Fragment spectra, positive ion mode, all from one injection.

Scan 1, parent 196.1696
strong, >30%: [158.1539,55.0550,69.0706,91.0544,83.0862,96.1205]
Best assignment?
The ion is C12H22NO+. Elutes at 1415 s.
Annotated peaks: 55.0550 = C4H7+; 69.0706 = C5H9+; 83.0862 = C6H11+; 91.0544 = C7H7+; 158.1539 = C9H20NO+

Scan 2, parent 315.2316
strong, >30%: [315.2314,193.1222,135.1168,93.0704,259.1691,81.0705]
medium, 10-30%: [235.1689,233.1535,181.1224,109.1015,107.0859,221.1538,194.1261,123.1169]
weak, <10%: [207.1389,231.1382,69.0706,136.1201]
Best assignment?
Ion C21H31O2+, likely [M+H]+ of C21H30O2; structure open. Elutes at 1415 s.
Structure candidates for C21H30O2 [M+H]+, most likely first: delta9-Tetrahydrocannabinol, CCCCCc1cc(O)c2c(c1)OC(C)(C)C1CCC(C)=CC21: 21%; Cannabidiol, C=C(C)C1CCC(C)=CC1c1c(O)cc(CCCCC)cc1O: 19%; Isotetrahydrocannabinol, C=C(C)C1CCC2(C)CC1c1c(O)cc(CCCCC)cc1O2: 4%; C=C(C)C1CCC=C(C)C1c1c(O)cc(CCCCC)cc1O: 4%; CC=CC1CCC(C)=CC1c1c(O)cc(CCCCC)cc1O: 4%; something else: 48%
Annotated peaks: 69.0706 = C5H9+; 81.0705 = C6H9+; 93.0704 = C7H9+; 107.0859 = C8H11+; 109.1015 = C8H13+; 123.1169 = C9H15+; 135.1168 = C10H15+; 181.1224 = C11H17O2+; 193.1222 = C12H17O2+; 207.1389 = C13H19O2+; 221.1538 = C14H21O2+; 231.1382 = C15H19O2+; 233.1535 = C15H21O2+; 235.1689 = C15H23O2+; 259.1691 = C17H23O2+; 315.2314 = precursor

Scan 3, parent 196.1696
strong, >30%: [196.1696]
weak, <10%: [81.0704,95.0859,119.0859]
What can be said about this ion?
The ion is C12H22NO+. Elutes at 1415 s.
Annotated peaks: 81.0704 = C6H9+; 95.0859 = C7H11+; 119.0859 = C9H11+; 196.1696 = precursor

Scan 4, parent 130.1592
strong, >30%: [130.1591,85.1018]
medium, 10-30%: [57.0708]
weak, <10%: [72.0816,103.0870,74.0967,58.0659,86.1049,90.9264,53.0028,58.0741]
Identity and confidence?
The ion is C8H20N+. Elutes at 1416 s.
Annotated peaks: 57.0708 = C4H9+; 58.0659 = C3H8N+; 72.0816 = C4H10N+; 74.0967 = C4H12N+; 85.1018 = C6H13+; 130.1591 = precursor

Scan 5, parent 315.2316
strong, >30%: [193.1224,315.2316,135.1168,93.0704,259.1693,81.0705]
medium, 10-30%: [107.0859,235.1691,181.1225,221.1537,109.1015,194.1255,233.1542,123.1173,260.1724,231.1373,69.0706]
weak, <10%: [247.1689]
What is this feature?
Ion C21H31O2+, likely [M+H]+ of C21H30O2; structure open. Elutes at 1416 s.
Structure candidates for C21H30O2 [M+H]+, most likely first: delta9-Tetrahydrocannabinol, CCCCCc1cc(O)c2c(c1)OC(C)(C)C1CCC(C)=CC21: 21%; Cannabidiol, C=C(C)C1CCC(C)=CC1c1c(O)cc(CCCCC)cc1O: 19%; Isotetrahydrocannabinol, C=C(C)C1CCC2(C)CC1c1c(O)cc(CCCCC)cc1O2: 4%; C=C(C)C1CCC=C(C)C1c1c(O)cc(CCCCC)cc1O: 4%; CC=CC1CCC(C)=CC1c1c(O)cc(CCCCC)cc1O: 4%; something else: 48%
Annotated peaks: 69.0706 = C5H9+; 81.0705 = C6H9+; 93.0704 = C7H9+; 107.0859 = C8H11+; 109.1015 = C8H13+; 123.1173 = C9H15+; 135.1168 = C10H15+; 181.1225 = C11H17O2+; 193.1224 = C12H17O2+; 221.1537 = C14H21O2+; 231.1373 = C15H19O2+; 233.1542 = C15H21O2+; 235.1691 = C15H23O2+; 247.1689 = C16H23O2+; 259.1693 = C17H23O2+; 315.2316 = precursor

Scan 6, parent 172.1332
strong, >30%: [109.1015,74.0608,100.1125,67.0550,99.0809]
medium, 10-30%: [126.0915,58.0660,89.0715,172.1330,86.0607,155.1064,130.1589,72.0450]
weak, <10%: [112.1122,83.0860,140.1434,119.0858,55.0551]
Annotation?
The ion is C9H18NO2+. Elutes at 1417 s.
Annotated peaks: 55.0551 = C4H7+; 67.0550 = C5H7+; 83.0860 = C6H11+; 99.0809 = C6H11O+; 109.1015 = C8H13+; 119.0858 = C9H11+; 155.1064 = C9H15O2+; 172.1330 = precursor

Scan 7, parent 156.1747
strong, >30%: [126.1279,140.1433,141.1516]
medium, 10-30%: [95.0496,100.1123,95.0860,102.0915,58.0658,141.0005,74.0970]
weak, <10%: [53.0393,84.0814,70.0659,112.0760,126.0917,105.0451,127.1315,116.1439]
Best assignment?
The ion is C10H22N+. Elutes at 1419 s.
Structure candidates for C10H22N [M]+, most likely first: 1,1,4,4-tetramethylazepan-1-ium, CC1(C)CCC[N+](C)(C)CC1: 9%; 1,1,2,2,3,3-hexamethylpyrrolidin-1-ium, CC1(C)CC[N+](C)(C)C1(C)C: 4%; something else: 87%
Annotated peaks: 53.0393 = C4H5+; 58.0658 = C3H8N+; 70.0659 = C4H8N+; 74.0970 = C4H12N+; 84.0814 = C5H10N+; 100.1123 = C6H14N+; 126.1279 = C8H16N+; 140.1433 = C9H18N+

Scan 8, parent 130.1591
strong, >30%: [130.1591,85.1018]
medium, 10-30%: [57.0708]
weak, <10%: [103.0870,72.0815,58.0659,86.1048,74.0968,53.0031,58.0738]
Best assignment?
The ion is C8H20N+. Class: Organonitrogen compounds. Elutes at 1420 s.
Annotated peaks: 57.0708 = C4H9+; 58.0659 = C3H8N+; 72.0815 = C4H10N+; 74.0968 = C4H12N+; 85.1018 = C6H13+; 130.1591 = precursor

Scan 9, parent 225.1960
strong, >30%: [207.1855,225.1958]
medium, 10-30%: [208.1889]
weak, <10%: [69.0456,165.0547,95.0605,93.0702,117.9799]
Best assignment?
Ion C13H25N2O+, likely [M+H]+ of C13H24N2O; structure open. Elutes at 1420 s.
Structure candidates for C13H24N2O [M+H]+, most likely first: 1-(1H-imidazol-2-yl)decan-1-ol, CCCCCCCCCC(O)c1ncc[nH]1: 36%; 1-(1H-imidazol-2-yl)decan-2-ol, CCCCCCCCC(O)Cc1ncc[nH]1: 12%; CCCCCCCCCC(O)c1cnc[nH]1 (in silico): 4%; something else: 48%
Annotated peaks: 69.0456 = C3H5N2+; 95.0605 = C5H7N2+; 207.1855 = C13H23N2+; 225.1958 = precursor

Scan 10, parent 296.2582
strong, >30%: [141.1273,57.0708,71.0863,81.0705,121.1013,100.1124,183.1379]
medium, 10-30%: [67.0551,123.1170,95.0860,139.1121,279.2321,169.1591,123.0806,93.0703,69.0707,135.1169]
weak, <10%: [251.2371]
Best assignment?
The ion is C18H34NO2+. Elutes at 1421 s.
Annotated peaks: 57.0708 = C4H9+; 67.0551 = C5H7+; 69.0707 = C5H9+; 71.0863 = C5H11+; 81.0705 = C6H9+; 93.0703 = C7H9+; 95.0860 = C7H11+; 121.1013 = C9H13+; 123.0806 = C8H11O+; 123.1170 = C9H15+; 135.1169 = C10H15+; 139.1121 = C9H15O+; 141.1273 = C9H17O+; 169.1591 = C11H21O+; 183.1379 = C11H19O2+; 251.2371 = C17H31O+; 279.2321 = C18H31O2+

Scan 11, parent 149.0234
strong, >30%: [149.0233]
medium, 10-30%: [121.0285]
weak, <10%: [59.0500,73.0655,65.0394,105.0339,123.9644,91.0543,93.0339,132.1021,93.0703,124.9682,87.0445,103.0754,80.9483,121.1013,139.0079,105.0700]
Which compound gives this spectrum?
The ion is C8H5O3+. Elutes at 1423 s.
Annotated peaks: 65.0394 = C5H5+; 93.0339 = C6H5O+; 105.0339 = C7H5O+; 121.0285 = C7H5O2+; 149.0233 = precursor

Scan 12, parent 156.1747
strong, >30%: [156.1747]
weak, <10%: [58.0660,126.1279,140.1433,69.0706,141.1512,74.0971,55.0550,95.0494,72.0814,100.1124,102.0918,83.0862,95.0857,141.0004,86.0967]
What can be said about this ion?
The ion is C10H22N+. Elutes at 1424 s.
Structure candidates for C10H22N [M]+, most likely first: 1,1,4,4-tetramethylazepan-1-ium, CC1(C)CCC[N+](C)(C)CC1: 10%; 1,1,2,2,3,3-hexamethylpyrrolidin-1-ium, CC1(C)CC[N+](C)(C)C1(C)C: 4%; something else: 86%
Annotated peaks: 55.0550 = C4H7+; 58.0660 = C3H8N+; 69.0706 = C5H9+; 72.0814 = C4H10N+; 74.0971 = C4H12N+; 83.0862 = C6H11+; 86.0967 = C5H12N+; 100.1124 = C6H14N+; 126.1279 = C8H16N+; 140.1433 = C9H18N+; 156.1747 = precursor

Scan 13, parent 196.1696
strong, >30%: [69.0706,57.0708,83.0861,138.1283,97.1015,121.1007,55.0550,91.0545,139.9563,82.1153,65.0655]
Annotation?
The ion is C12H22NO+. Elutes at 1424 s.
Structure candidates for C12H21NO [M+H]+, most likely first: Cornifronin A, CCCCC(C)C=C(C)C=CC(N)=O: 16%; something else: 84%
Annotated peaks: 55.0550 = C4H7+; 57.0708 = C4H9+; 69.0706 = C5H9+; 83.0861 = C6H11+; 91.0545 = C7H7+; 97.1015 = C7H13+; 121.1007 = C9H13+; 138.1283 = C9H16N+

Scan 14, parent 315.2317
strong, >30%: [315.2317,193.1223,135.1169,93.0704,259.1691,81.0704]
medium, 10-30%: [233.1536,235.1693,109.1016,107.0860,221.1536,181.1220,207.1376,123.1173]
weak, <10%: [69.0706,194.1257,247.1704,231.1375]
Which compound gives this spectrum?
Ion C21H31O2+, likely [M+H]+ of C21H30O2; structure open. Elutes at 1424 s.
Structure candidates for C21H30O2 [M+H]+, most likely first: delta9-Tetrahydrocannabinol, CCCCCc1cc(O)c2c(c1)OC(C)(C)C1CCC(C)=CC21: 21%; Cannabidiol, C=C(C)C1CCC(C)=CC1c1c(O)cc(CCCCC)cc1O: 19%; Isotetrahydrocannabinol, C=C(C)C1CCC2(C)CC1c1c(O)cc(CCCCC)cc1O2: 4%; C=C(C)C1CCC=C(C)C1c1c(O)cc(CCCCC)cc1O: 4%; CC=CC1CCC(C)=CC1c1c(O)cc(CCCCC)cc1O: 4%; something else: 48%
Annotated peaks: 69.0706 = C5H9+; 81.0704 = C6H9+; 93.0704 = C7H9+; 107.0860 = C8H11+; 109.1016 = C8H13+; 123.1173 = C9H15+; 135.1169 = C10H15+; 181.1220 = C11H17O2+; 193.1223 = C12H17O2+; 207.1376 = C13H19O2+; 221.1536 = C14H21O2+; 231.1375 = C15H19O2+; 233.1536 = C15H21O2+; 235.1693 = C15H23O2+; 259.1691 = C17H23O2+; 315.2317 = precursor

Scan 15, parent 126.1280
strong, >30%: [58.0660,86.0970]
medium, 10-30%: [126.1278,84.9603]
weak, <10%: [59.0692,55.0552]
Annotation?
The ion is C8H16N+. Possibly formed in the source. Elutes at 1425 s.
Annotated peaks: 58.0660 = C3H8N+; 86.0970 = C5H12N+; 126.1278 = precursor

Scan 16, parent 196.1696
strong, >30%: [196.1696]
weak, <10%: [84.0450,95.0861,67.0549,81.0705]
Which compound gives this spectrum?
The ion is C12H22NO+. Elutes at 1425 s.
Structure candidates for C12H21NO [M+H]+, most likely first: N-prop-2-ynylnonanamide, C#CCNC(=O)CCCCCCCC: 7%; CCCCCC=CCC1CCC(=O)N1 (in silico): 5%; something else: 88%
Annotated peaks: 67.0549 = C5H7+; 81.0705 = C6H9+; 84.0450 = C4H6NO+; 95.0861 = C7H11+; 196.1696 = precursor

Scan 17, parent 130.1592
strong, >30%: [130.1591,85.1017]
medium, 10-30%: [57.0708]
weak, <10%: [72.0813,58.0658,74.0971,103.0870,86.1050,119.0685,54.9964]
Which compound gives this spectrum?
The ion is C8H20N+. Class: Organonitrogen compounds. Elutes at 1425 s.
Annotated peaks: 57.0708 = C4H9+; 58.0658 = C3H8N+; 72.0813 = C4H10N+; 74.0971 = C4H12N+; 85.1017 = C6H13+; 130.1591 = precursor

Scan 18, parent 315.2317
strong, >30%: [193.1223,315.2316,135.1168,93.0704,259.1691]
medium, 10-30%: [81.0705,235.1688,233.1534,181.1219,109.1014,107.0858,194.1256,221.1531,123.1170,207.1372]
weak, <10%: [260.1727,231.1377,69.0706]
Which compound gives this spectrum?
Ion C21H31O2+, likely [M+H]+ of C21H30O2; structure open. Elutes at 1426 s.
Structure candidates for C21H30O2 [M+H]+, most likely first: delta9-Tetrahydrocannabinol, CCCCCc1cc(O)c2c(c1)OC(C)(C)C1CCC(C)=CC21: 21%; Cannabidiol, C=C(C)C1CCC(C)=CC1c1c(O)cc(CCCCC)cc1O: 19%; Isotetrahydrocannabinol, C=C(C)C1CCC2(C)CC1c1c(O)cc(CCCCC)cc1O2: 4%; C=C(C)C1CCC=C(C)C1c1c(O)cc(CCCCC)cc1O: 4%; CC=CC1CCC(C)=CC1c1c(O)cc(CCCCC)cc1O: 4%; something else: 48%
Annotated peaks: 69.0706 = C5H9+; 81.0705 = C6H9+; 93.0704 = C7H9+; 107.0858 = C8H11+; 109.1014 = C8H13+; 123.1170 = C9H15+; 135.1168 = C10H15+; 181.1219 = C11H17O2+; 193.1223 = C12H17O2+; 207.1372 = C13H19O2+; 221.1531 = C14H21O2+; 231.1377 = C15H19O2+; 233.1534 = C15H21O2+; 235.1688 = C15H23O2+; 259.1691 = C17H23O2+; 315.2316 = precursor

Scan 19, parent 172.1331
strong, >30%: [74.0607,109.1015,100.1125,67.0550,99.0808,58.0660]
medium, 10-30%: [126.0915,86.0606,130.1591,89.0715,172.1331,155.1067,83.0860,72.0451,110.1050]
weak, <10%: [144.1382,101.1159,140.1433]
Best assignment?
The ion is C9H18NO2+. Elutes at 1426 s.
Annotated peaks: 67.0550 = C5H7+; 83.0860 = C6H11+; 99.0808 = C6H11O+; 109.1015 = C8H13+; 155.1067 = C9H15O2+; 172.1331 = precursor

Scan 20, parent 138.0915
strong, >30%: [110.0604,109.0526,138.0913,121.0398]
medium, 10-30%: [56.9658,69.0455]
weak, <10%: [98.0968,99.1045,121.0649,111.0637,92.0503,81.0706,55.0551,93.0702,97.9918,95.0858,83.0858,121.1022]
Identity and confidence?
Ion C8H12NO+, likely [M+H]+ of C8H11NO; structure open. Elutes at 1428 s.
Structure candidates for C8H11NO [M+H]+, most likely first: 4-(ethylamino)phenol, CCNc1ccc(O)cc1: 15%; something else: 85%
Annotated peaks: 92.0503 = C6H6N+; 109.0526 = C6H7NO+•; 110.0604 = C6H8NO+; 121.0649 = C8H9O+; 138.0913 = precursor

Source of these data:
Study organism: Water
Run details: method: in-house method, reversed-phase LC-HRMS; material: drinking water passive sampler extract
Tags: Network
